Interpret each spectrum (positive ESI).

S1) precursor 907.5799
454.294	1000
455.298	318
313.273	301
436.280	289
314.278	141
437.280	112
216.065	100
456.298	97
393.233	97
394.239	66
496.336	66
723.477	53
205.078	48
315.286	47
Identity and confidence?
Composition C42H89N2O14P2+; not identified further. Likely class: Glycerophospholipids. Retention time: 407 s.
Peak assignments: 216.065 C12H10NO3+; 313.273 C19H37O3+; 394.239 C25H32NO3+; 436.280 C21H43NO6P+

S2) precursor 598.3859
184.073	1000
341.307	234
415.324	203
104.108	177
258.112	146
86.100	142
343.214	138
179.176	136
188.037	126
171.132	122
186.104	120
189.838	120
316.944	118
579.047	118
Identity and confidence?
Lipid: LPC 24:5 (C32H56NO7P, [M+H]+). Double-bond position and branching are not determined. Retention time: 434 s.
Peak assignments: 104.108 C5H14NO+; 184.073 C5H15NO4P+; 258.112 C15H16NO3+; 341.307 C24H39N+•; 343.214 C21H29NO3+•; 415.324 C30H41N+•

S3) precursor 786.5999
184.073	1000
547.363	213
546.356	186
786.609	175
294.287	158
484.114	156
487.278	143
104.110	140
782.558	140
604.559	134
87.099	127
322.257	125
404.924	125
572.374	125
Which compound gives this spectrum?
PC 36:2, C44H84NO8P, [M+H]+; phosphatidylcholine by its class-specific fragments. Retention time: 454 s.
Peak assignments: 184.073 C5H15NO4P+; 546.356 C28H53NO7P+; 572.374 C30H55NO7P+; 786.609 C44H85NO8P+ precursor

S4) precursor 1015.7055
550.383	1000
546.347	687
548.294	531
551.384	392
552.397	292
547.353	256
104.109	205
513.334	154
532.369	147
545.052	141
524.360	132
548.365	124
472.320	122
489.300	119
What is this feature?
Not annotated. Retention time: 457 s.

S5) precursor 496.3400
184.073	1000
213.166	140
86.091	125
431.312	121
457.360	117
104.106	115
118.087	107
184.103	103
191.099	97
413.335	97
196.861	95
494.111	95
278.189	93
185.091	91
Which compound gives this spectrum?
Level 3: LPC 16:0 | C24H50NO7P | [M+H]+. The spectrum gives chain length, not branching or attachment site. Retention time: 482 s.
Peak assignments: 104.106 C5H14NO+; 118.087 C5H12NO2+; 184.073 C5H15NO4P+; 278.189 C13H29NO3P+

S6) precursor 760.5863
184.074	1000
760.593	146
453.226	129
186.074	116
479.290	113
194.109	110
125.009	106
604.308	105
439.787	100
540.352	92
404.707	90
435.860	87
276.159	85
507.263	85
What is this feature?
Lipid: PC 34:1 (C42H82NO8P, [M+H]+). Retention time: 498 s.
Peak assignments: 276.159 C16H22NO3+; 760.593 C42H83NO8P+ precursor

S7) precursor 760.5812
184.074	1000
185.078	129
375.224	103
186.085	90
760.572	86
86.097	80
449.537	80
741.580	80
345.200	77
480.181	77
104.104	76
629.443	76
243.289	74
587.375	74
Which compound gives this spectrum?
Lipid: PC 34:1 (C42H82NO8P, [M+H]+). Retention time: 529 s.
Peak assignments: 86.097 C5H12N+; 184.074 C5H15NO4P+

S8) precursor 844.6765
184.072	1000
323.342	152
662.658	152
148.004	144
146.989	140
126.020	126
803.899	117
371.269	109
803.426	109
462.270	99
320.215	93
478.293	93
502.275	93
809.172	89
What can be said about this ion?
phosphatidylcholine; PC 40:1; C48H94NO8P; [M+H]+. Retention time: 545 s.
Peak assignments: 184.072 C9H12O4+•; 478.293 C23H45NO7P+

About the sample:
Organism: Mus musculus
Mass spectrometer: maXis
Study design: Untargeted metabolomics of duodenum tissue from germ-free and specific-pathogen-free mice to see how the gut microbiota shapes the small-intestine metabolome, including bile acids. Several animals per group, with QC mixes and blanks.
This injection: method: C18 reverse phase, ESI positive, maXis impact HD; genotype: specific pathogen free; material: duodenum tissue; extract: methanol-water (7:3)
Dataset: GF vs. SPF Mouse Duodenum
MassIVE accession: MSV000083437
